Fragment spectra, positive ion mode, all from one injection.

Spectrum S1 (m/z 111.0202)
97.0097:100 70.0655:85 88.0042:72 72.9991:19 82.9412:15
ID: No confident match or formula. Elutes at 4.2 min.

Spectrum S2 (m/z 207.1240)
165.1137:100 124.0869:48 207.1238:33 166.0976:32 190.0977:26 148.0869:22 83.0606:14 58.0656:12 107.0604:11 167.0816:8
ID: Composition C10H15N4O+; not identified further. Elutes at 5.8 min.
Annotated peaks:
m/z 58.0656 C3H8N+ (C7H7N3O lost)
m/z 83.0606 C4H7N2+ (C6H8N2O lost)
m/z 107.0604 C6H7N2+ (C4H8N2O lost)
m/z 124.0869 C6H10N3+ (C4H5NO lost)
m/z 148.0869 C8H10N3+ (C2H5NO lost)
m/z 165.1137 C8H13N4+ (C2H2O lost)
m/z 166.0976 C8H12N3O+ (C2H3N lost)
m/z 190.0977 C10H12N3O+ (NH3 lost)
m/z 207.1238 precursor

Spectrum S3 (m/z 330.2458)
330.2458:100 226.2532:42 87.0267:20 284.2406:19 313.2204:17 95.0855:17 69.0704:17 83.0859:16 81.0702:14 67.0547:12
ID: Likely formula C18H35NO2S ([M+H]+, ion C18H36NO2S+). Likely class: Carboxylic acids and derivatives. Elutes at 2.7 min.
Structure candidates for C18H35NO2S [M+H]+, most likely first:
CCCCCCCCCCCCCCC1NC(C(=O)O)CS1 (in silico) 0.21
something else 0.79
Annotated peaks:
m/z 67.0547 C5H7+
m/z 69.0704 C5H9+
m/z 81.0702 C6H9+
m/z 83.0859 C6H11+
m/z 87.0267 C4H7S+
m/z 95.0855 C7H11+
m/z 226.2532 C15H32N+ (C3H4O2S lost)
m/z 284.2406 C17H34NS+ (CH2O2 lost)
m/z 313.2204 C18H33O2S+ (NH3 lost)
m/z 330.2458 precursor

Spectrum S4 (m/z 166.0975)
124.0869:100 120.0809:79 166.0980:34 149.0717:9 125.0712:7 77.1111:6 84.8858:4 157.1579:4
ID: Likely formula C8H11N3O ([M+H]+, ion C8H12N3O+). Elutes at 3.0 min.
Annotated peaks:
m/z 124.0869 C6H10N3+ (C2H2O lost)
m/z 125.0712 C6H9N2O+ (C2H3N lost)
m/z 149.0717 C8H9N2O+ (NH3 lost)
m/z 166.0980 precursor

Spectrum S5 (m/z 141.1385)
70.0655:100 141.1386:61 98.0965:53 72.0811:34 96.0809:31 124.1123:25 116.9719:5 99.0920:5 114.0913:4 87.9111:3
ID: Likely formula C8H16N2 ([M+H]+, ion C8H17N2+). Elutes at 5.1 min.
Annotated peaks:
m/z 70.0655 C4H8N+ (C4H9N lost)
m/z 72.0811 C4H10N+ (C4H7N lost)
m/z 96.0809 C6H10N+ (C2H7N lost)
m/z 98.0965 C6H12N+ (C2H5N lost)
m/z 99.0920 C5H11N2+ (C3H6 lost)
m/z 124.1123 C8H14N+ (NH3 lost)
m/z 141.1386 precursor

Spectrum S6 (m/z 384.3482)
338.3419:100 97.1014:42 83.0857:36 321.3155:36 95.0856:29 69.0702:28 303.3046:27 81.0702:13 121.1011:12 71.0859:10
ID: Likely formula C23H45NO3 ([M+H]+, ion C23H46NO3+). Elutes at 2.8 min.
Annotated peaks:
m/z 69.0702 C5H9+
m/z 71.0859 C5H11+
m/z 81.0702 C6H9+
m/z 83.0857 C6H11+
m/z 95.0856 C7H11+
m/z 97.1014 C7H13+
m/z 121.1011 C9H13+
m/z 303.3046 C22H39+ (CH7NO3 lost)
m/z 321.3155 C22H41O+ (CH5NO2 lost)
m/z 338.3419 C22H44NO+ (CH2O2 lost)

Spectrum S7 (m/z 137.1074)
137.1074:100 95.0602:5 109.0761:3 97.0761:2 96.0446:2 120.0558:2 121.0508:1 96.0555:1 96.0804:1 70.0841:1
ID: Composition C8H13N2+; not identified further. Elutes at 5.9 min.
Annotated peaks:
m/z 95.0602 C5H7N2+ (C3H6 lost)
m/z 96.0804 C6H10N+ (C2H3N lost)
m/z 97.0761 C5H9N2+ (C3H4 lost)
m/z 109.0761 C6H9N2+ (C2H4 lost)
m/z 137.1074 precursor

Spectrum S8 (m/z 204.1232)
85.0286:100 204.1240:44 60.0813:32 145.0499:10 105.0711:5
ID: Composition C9H18NO4+; not identified further. Likely class: Carboxylic acids and derivatives. Elutes at 2.8 min.
Annotated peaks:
m/z 60.0813 C3H10N+ (C6H8O4 lost)
m/z 85.0286 C4H5O2+ (C5H13NO2 lost)
m/z 145.0499 C6H9O4+ (C3H9N lost)
m/z 204.1240 precursor

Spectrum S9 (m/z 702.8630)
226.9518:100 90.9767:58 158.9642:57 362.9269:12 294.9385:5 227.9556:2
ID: No annotation. Elutes at 5.8 min.

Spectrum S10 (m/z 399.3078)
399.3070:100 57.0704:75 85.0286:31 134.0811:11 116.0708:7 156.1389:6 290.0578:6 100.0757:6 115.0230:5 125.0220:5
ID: Likely formula C21H44O5 ([M+Na]+, ion C21H44NaO5+). Likely class: Organooxygen compounds. Another ion of the same compound would help confirm this. Elutes at 2.8 min.
Annotated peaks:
m/z 57.0704 C4H9+
m/z 85.0286 C4H5O2+
m/z 399.3070 precursor

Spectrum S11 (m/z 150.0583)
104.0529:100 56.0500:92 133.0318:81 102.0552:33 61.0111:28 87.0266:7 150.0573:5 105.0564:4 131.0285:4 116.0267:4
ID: [M+H]+ of Methionine (C5H11NO2S); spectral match. CSCCC(N)C(=O)O No standard was run, so an isomer is possible. (Organic acids and derivatives > Carboxylic acids and derivatives). Elutes at 2.8 min.
Annotated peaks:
m/z 56.0500 C3H6N+ (C2H6O2S lost)
m/z 61.0111 C2H5S+ (C3H7NO2 lost)
m/z 87.0266 C4H7S+ (CH5NO2 lost)
m/z 102.0552 C4H8NO2+ (CH4S lost)
m/z 104.0529 C4H10NS+ (CH2O2 lost)
m/z 133.0318 C5H9O2S+ (NH3 lost)
m/z 150.0573 precursor

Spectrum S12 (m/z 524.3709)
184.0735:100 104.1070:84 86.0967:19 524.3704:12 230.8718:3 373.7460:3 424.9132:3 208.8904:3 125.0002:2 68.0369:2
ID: LPC 18:0, C26H54NO7P, [M+H]+; lysophosphatidylcholine by its class-specific fragments. Elutes at 5.8 min.
Annotated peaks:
m/z 86.0967 C5H12N+
m/z 104.1070 C5H14NO+
m/z 184.0735 C5H15NO4P+
m/z 524.3704 precursor

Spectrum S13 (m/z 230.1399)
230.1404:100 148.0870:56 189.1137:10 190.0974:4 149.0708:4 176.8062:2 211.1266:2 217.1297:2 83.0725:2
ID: Likely formula C12H15N5 ([M+H]+, ion C12H16N5+). Likely class: Diazines. Elutes at 5.8 min.
Structure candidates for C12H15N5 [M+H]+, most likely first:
Cc1cc(Nc2cc(C)nc(C)n2)nc(C)n1 0.19
Cc1cc(Nc2nc(C)cc(C)n2)nc(C)n1 (in silico) 0.06
Cc1cc(C)nc(Nc2nc(C)cc(C)n2)n1 0.05
Cc1cc(C)nc(Cc2nc(C)nc(C)n2)n1 0.03
something else 0.67
Annotated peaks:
m/z 148.0870 C8H10N3+ (C4H6N2 lost)
m/z 189.1137 C10H13N4+ (C2H3N lost)
m/z 230.1404 precursor

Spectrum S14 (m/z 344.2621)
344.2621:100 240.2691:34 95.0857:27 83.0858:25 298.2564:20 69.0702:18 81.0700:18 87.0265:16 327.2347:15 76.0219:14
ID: Likely formula C19H37NO2S ([M+H]+, ion C19H38NO2S+). Likely class: Carboxylic acids and derivatives. Elutes at 2.8 min.
Structure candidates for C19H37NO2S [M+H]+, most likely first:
CCCCCCCCCCCCCCCC1NC(C(=O)O)CS1 (in silico) 0.21
something else 0.79
Annotated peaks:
m/z 69.0702 C5H9+
m/z 76.0219 C2H6NS+
m/z 81.0700 C6H9+
m/z 83.0858 C6H11+
m/z 87.0265 C4H7S+
m/z 95.0857 C7H11+
m/z 240.2691 C16H34N+ (C3H4O2S lost)
m/z 298.2564 C18H36NS+ (CH2O2 lost)
m/z 327.2347 C19H35O2S+ (NH3 lost)
m/z 344.2621 precursor

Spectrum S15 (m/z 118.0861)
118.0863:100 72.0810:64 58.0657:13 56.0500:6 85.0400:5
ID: Composition C5H12NO2+; not identified further. Likely class: Carboxylic acids and derivatives. Elutes at 4.4 min.
Annotated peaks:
m/z 56.0500 C3H6N+ (C2H6O2 lost)
m/z 58.0657 C3H8N+ (C2H4O2 lost)
m/z 72.0810 C4H10N+ (CH2O2 lost)
m/z 118.0863 precursor

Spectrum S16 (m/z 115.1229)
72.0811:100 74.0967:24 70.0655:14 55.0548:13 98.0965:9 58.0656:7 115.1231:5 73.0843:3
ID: Likely formula C6H14N2 ([M+H]+, ion C6H15N2+). Elutes at 5.7 min.
Annotated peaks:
m/z 55.0548 C4H7+ (C2H8N2 lost)
m/z 58.0656 C3H8N+ (C3H7N lost)
m/z 70.0655 C4H8N+ (C2H7N lost)
m/z 72.0811 C4H10N+ (C2H5N lost)
m/z 74.0967 C4H12N+ (C2H3N lost)
m/z 98.0965 C6H12N+ (NH3 lost)
m/z 115.1231 precursor

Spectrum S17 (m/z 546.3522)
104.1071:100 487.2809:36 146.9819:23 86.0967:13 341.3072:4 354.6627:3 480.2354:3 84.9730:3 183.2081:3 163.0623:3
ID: [M+Na]+ of LPC 18:0, C26H54NO7P; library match, given at the level the spectrum supports. Class: lysophosphatidylcholine. Elutes at 5.8 min.
Annotated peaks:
m/z 86.0967 C5H12N+
m/z 104.1071 C5H14NO+
m/z 146.9819 C2H5NaO4P+
m/z 487.2809 C23H45NaO7P+ (C3H9N lost)

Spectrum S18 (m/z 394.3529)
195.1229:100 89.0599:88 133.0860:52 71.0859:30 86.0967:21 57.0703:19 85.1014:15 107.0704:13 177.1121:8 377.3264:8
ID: Composition C21H48NO5+; not identified further. Likely class: Organooxygen compounds. Elutes at 2.7 min.
Annotated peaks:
m/z 57.0703 C4H9+
m/z 71.0859 C5H11+
m/z 85.1014 C6H13+
m/z 107.0704 C4H11O3+
m/z 195.1229 C8H19O5+ (C13H29N lost)
m/z 377.3264 C21H45O5+ (NH3 lost)

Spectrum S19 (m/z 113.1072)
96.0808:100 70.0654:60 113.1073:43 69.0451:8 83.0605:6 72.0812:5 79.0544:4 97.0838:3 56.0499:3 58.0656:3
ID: Composition C6H13N2+; not identified further. Elutes at 5.7 min.
Annotated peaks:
m/z 69.0451 C3H5N2+ (C3H8 lost)
m/z 70.0654 C4H8N+ (C2H5N lost)
m/z 72.0812 C4H10N+ (C2H3N lost)
m/z 83.0605 C4H7N2+ (C2H6 lost)
m/z 96.0808 C6H10N+ (NH3 lost)
m/z 113.1073 precursor

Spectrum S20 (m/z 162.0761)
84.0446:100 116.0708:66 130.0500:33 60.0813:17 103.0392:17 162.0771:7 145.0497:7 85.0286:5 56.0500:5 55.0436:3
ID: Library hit: Glutamic acid gamma methyl ester; C6H11NO4; [M+H]+; COC(=O)CCC(N)C(=O)O. Elutes at 2.8 min.
Annotated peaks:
m/z 56.0500 C3H6N+ (C3H6O4 lost)
m/z 84.0446 C4H6NO+ (C2H6O3 lost)
m/z 85.0286 C4H5O2+ (C2H7NO2 lost)
m/z 103.0392 C4H7O3+ (C2H5NO lost)
m/z 116.0708 C5H10NO2+ (CH2O2 lost)
m/z 130.0500 C5H8NO3+ (CH4O lost)
m/z 145.0497 C6H9O4+ (NH3 lost)
m/z 162.0771 precursor

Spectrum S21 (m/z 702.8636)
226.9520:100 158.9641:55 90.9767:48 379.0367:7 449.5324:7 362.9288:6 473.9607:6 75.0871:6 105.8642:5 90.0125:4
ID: Unknown. Elutes at 5.5 min.

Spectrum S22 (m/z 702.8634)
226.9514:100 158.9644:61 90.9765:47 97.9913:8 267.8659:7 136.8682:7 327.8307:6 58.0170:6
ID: Unknown. Elutes at 4.5 min.

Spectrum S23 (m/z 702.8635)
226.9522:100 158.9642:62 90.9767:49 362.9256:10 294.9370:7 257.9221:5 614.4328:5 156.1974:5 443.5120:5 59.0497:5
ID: Not annotated. Elutes at 5.3 min.

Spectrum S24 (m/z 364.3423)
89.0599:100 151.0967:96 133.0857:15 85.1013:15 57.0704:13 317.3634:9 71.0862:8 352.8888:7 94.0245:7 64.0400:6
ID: Likely formula C20H42O4 ([M+NH4]+, ion C20H46NO4+). Likely class: Organooxygen compounds. Elutes at 2.8 min.
Structure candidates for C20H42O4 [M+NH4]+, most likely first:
2-[2-(2-tetradecoxyethoxy)ethoxy]ethanol, CCCCCCCCCCCCCCOCCOCCOCCO 0.55
something else 0.45
Annotated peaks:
m/z 57.0704 C4H9+
m/z 71.0862 C5H11+
m/z 85.1013 C6H13+
m/z 151.0967 C6H15O4+

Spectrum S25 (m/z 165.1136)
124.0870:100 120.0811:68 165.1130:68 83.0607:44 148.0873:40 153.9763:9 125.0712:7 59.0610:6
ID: Composition C8H13N4+; not identified further. Elutes at 3.3 min.
Annotated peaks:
m/z 59.0610 C2H7N2+ (C6H6N2 lost)
m/z 83.0607 C4H7N2+ (C4H6N2 lost)
m/z 124.0870 C6H10N3+ (C2H3N lost)
m/z 148.0873 C8H10N3+ (NH3 lost)
m/z 165.1130 precursor

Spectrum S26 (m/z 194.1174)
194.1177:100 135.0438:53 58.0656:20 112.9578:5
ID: Likely formula C11H15NO2 ([M+H]+, ion C11H16NO2+). Elutes at 3.5 min.
Structure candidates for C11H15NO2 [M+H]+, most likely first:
1,3-Benzodioxolylbutanamine, CCC(N)Cc1ccc2c(c1)OCO2 0.11
3-[[ethyl(methyl)amino]methyl]benzoic acid, CCN(C)Cc1cccc(C(=O)O)c1 0.06
CNC(C)Cc1cccc(C(=O)O)c1 (in silico) 0.06
something else 0.77
Annotated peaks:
m/z 58.0656 C3H8N+ (C8H8O2 lost)
m/z 135.0438 C8H7O2+ (C3H9N lost)
m/z 194.1177 precursor

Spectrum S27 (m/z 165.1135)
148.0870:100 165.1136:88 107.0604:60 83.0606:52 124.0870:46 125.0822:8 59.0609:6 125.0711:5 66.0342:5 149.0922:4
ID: Composition C8H13N4+; not identified further. Elutes at 5.8 min.
Annotated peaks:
m/z 59.0609 C2H7N2+ (C6H6N2 lost)
m/z 66.0342 C4H4N+ (C4H9N3 lost)
m/z 83.0606 C4H7N2+ (C4H6N2 lost)
m/z 107.0604 C6H7N2+ (C2H6N2 lost)
m/z 124.0870 C6H10N3+ (C2H3N lost)
m/z 125.0822 C5H9N4+ (C3H4 lost)
m/z 148.0870 C8H10N3+ (NH3 lost)
m/z 165.1136 precursor

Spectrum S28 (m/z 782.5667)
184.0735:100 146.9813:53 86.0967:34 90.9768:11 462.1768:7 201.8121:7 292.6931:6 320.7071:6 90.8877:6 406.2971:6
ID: Composition C42H82NNaO8P+; not identified further. Likely class: Glycerophospholipids. Elutes at 5.9 min.
Annotated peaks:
m/z 86.0967 C5H12N+
m/z 146.9813 C2H5NaO4P+

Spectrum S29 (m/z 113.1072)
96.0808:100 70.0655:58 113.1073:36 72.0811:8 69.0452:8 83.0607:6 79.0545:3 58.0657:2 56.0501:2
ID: Likely formula C6H12N2 ([M+H]+, ion C6H13N2+). Elutes at 5.2 min.
Structure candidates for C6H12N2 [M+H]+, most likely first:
2,4,5-trimethyl-2,3-dihydro-1H-imidazole, CC1=C(C)NC(C)N1 0.06
5,6-dimethyl-1,2,3,6-tetrahydropyrazine, CC1=NCCNC1C 0.06
something else 0.88
Annotated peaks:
m/z 69.0452 C3H5N2+ (C3H8 lost)
m/z 70.0655 C4H8N+ (C2H5N lost)
m/z 72.0811 C4H10N+ (C2H3N lost)
m/z 83.0607 C4H7N2+ (C2H6 lost)
m/z 96.0808 C6H10N+ (NH3 lost)
m/z 113.1073 precursor

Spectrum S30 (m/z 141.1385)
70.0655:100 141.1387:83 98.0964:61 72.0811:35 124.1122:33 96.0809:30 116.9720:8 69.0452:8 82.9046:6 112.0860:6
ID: Composition C8H17N2+; not identified further. Elutes at 4.3 min.
Annotated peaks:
m/z 69.0452 C3H5N2+ (C5H12 lost)
m/z 70.0655 C4H8N+ (C4H9N lost)
m/z 72.0811 C4H10N+ (C4H7N lost)
m/z 96.0809 C6H10N+ (C2H7N lost)
m/z 98.0964 C6H12N+ (C2H5N lost)
m/z 124.1122 C8H14N+ (NH3 lost)
m/z 141.1387 precursor

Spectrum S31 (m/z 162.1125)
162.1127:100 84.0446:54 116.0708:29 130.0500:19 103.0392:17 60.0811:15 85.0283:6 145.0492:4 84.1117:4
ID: Composition C7H16NO3+; not identified further. Elutes at 2.8 min.
Annotated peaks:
m/z 60.0811 C3H10N+ (C4H6O3 lost)
m/z 84.0446 C4H6NO+ (C3H10O2 lost)
m/z 85.0283 C4H5O2+ (C3H11NO lost)
m/z 103.0392 C4H7O3+ (C3H9N lost)
m/z 116.0708 C5H10NO2+ (C2H6O lost)
m/z 162.1127 precursor

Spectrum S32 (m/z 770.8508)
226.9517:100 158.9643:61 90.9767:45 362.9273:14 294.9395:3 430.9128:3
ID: Not annotated. Elutes at 5.9 min.

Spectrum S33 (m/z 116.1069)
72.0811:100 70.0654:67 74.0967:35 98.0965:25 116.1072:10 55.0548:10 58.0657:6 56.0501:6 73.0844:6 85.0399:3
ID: Composition C6H14NO+; not identified further. Elutes at 5.2 min.
Annotated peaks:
m/z 55.0548 C4H7+ (C2H7NO lost)
m/z 56.0501 C3H6N+ (C3H8O lost)
m/z 58.0657 C3H8N+ (C3H6O lost)
m/z 70.0654 C4H8N+ (C2H6O lost)
m/z 72.0811 C4H10N+ (C2H4O lost)
m/z 74.0967 C4H12N+ (C2H2O lost)
m/z 98.0965 C6H12N+ (H2O lost)
m/z 116.1072 precursor
